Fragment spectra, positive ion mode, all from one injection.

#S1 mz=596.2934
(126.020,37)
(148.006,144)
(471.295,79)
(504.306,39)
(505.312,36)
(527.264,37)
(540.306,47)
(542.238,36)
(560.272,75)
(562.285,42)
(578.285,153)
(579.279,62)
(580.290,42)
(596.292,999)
Best formula C30H39FN7O3P as [M+H]+; not identified further. RT 294 s.
Peak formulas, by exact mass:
- 596.292 C30H40FN7O3P+ (precursor)
- 542.238 C26H34FN7O3P+

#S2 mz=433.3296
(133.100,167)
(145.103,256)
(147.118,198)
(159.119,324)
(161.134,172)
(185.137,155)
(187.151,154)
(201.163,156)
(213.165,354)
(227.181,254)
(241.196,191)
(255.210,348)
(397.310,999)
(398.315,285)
Level 2: trihydroxycholestanoic acid | C27H46O5 | [M+H-H2O]+ | CC(CCCC(C)C1CCC2C3C(O)CC4CC(O)CCC4(C)C3CC(O)C12C)C(=O)O Stereochemistry is not determined. RT 389 s.
Peak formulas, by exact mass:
- 397.310 C27H41O2+
- 255.210 C19H27+
- 241.196 C18H25+
- 227.181 C17H23+
- 213.165 C16H21+
- 201.163 C15H21+
- 161.134 C12H17+
- 133.100 C10H13+

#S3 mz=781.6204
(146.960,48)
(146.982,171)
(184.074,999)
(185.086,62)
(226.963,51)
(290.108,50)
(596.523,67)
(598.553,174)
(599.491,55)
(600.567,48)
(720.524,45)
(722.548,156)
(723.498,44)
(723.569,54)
Composition C43H87N2NaO6P+; not identified further. Likely class: Sphingolipids. RT 440 s.
Peak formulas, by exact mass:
- 722.548 C40H78NNaO6P+
- 146.982 C2H5NaO4P+

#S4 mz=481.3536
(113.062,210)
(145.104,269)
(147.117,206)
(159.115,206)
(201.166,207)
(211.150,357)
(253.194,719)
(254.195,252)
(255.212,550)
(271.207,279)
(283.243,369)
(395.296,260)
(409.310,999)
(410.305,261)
Likely formula C28H48O6 ([M+H]+, ion C28H49O6+). Likely class: Steroids and steroid derivatives. RT 335 s.
Peak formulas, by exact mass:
- 409.310 C28H41O2+
- 395.296 C27H39O2+
- 255.212 C19H27+
- 253.194 C19H25+
- 211.150 C16H19+
- 147.117 C11H15+
Structure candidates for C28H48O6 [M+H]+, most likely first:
- COC(=O)C(C)CCC(O)C(C)C1CCC2C3C(O)CC4CC(O)CCC4(C)C3CC(O)C12C (47%)
- CC(CCC(C)(O)C(C)C(=O)O)C1CCC2C3C(O)CC4CC(O)CCC4(C)C3CC(O)C12C (5%)
- none of these (48%)

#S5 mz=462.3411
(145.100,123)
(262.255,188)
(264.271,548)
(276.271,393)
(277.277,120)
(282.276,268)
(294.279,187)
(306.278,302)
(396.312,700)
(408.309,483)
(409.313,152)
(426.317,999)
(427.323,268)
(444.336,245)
Likely formula C24H47NO7 ([M+H]+, ion C24H48NO7+). RT 314 s.
Peak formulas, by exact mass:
- 426.317 C24H44NO5+
- 408.309 C24H42NO4+
- 396.312 C23H42NO4+
- 294.279 C19H36NO+
- 282.276 C18H36NO+
- 145.100 C11H13+
Structure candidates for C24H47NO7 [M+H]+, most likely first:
- CCCCCCCCCCCCCC=CC(O)C(CO)NC(C=O)C(O)C(O)C(O)CO (in silico) (7%)
- CCCCCCCC(CCCCCC=CC(O)C(N)CO)C1OC(CO)C(O)C(O)C1O (5%)
- CCCCCCCCCCCCCC=CC(O)(C(N)CO)C1OC(CO)C(O)C(O)C1O (4%)
- none of these (84%)

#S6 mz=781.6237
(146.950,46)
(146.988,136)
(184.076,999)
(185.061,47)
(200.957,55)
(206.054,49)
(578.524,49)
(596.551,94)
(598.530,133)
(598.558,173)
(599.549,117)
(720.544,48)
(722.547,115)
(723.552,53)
Composition C43H87N2NaO6P+; not identified further. Likely class: Sphingolipids. RT 468 s.
Peak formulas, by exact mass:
- 722.547 C40H78NNaO6P+
- 206.054 C5H14NNaO4P+
- 184.076 C12H10NO+

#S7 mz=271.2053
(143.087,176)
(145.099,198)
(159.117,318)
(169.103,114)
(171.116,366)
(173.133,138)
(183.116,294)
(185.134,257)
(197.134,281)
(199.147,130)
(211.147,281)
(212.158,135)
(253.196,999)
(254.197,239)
Composition C19H27O+; not identified further. RT 341 s.
Peak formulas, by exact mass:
- 253.196 C19H25+
- 211.147 C16H19+
- 199.147 C15H19+
- 197.134 C15H17+
- 183.116 C14H15+
- 173.133 C13H17+
- 171.116 C13H15+
- 159.117 C12H15+
- 143.087 C11H11+

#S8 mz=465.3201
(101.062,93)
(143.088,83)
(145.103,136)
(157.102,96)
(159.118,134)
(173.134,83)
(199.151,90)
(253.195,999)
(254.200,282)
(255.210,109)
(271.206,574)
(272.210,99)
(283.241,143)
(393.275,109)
Best ion formula, uncertain: C27H45O6+. RT 295 s.
Peak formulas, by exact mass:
- 393.275 C27H37O2+
- 283.241 C21H31+
- 271.206 C19H27O+
- 255.210 C19H27+
- 253.195 C19H25+
- 159.118 C12H15+
- 157.102 C12H13+

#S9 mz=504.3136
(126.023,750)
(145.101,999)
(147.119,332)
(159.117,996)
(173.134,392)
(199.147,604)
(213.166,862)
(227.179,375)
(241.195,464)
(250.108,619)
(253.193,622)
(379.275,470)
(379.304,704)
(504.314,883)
Level 4: C29H46NO4S+. RT 280 s.
Peak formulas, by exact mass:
- 504.314 C29H46NO4S+ (precursor)
- 379.304 C24H43OS+
- 253.193 C19H25+
- 241.195 C18H25+
- 227.179 C17H23+
- 213.166 C13H25S+
- 199.147 C15H19+
- 173.134 C10H21S+
- 159.117 C12H15+
- 147.119 C8H19S+
- 145.101 C11H13+
- 126.023 C2H8NO3S+

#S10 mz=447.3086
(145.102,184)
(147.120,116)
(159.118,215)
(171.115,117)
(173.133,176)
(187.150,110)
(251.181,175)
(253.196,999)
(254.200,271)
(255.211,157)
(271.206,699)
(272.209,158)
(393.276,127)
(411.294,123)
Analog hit: Anhydroscymnol | CC(CCC1OCC1CO)C1CCC2C3C(O)CC4CC(O)CCC4(C)C3CC(O)C12C | [M+H-H2O]+ | delta +13.9793 | +O -H2. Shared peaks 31, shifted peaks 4. That gives C27H43O5+. Treat the relationship as a lead only. RT 295 s.
Peak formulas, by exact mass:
- 393.276 C27H37O2+
- 271.206 C19H27O+
- 255.211 C19H27+
- 253.196 C19H25+
- 173.133 C13H17+
- 171.115 C13H15+
- 159.118 C12H15+
- 145.102 C11H13+

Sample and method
Source given for the study: animalia
Acquired on: maXis
Preparation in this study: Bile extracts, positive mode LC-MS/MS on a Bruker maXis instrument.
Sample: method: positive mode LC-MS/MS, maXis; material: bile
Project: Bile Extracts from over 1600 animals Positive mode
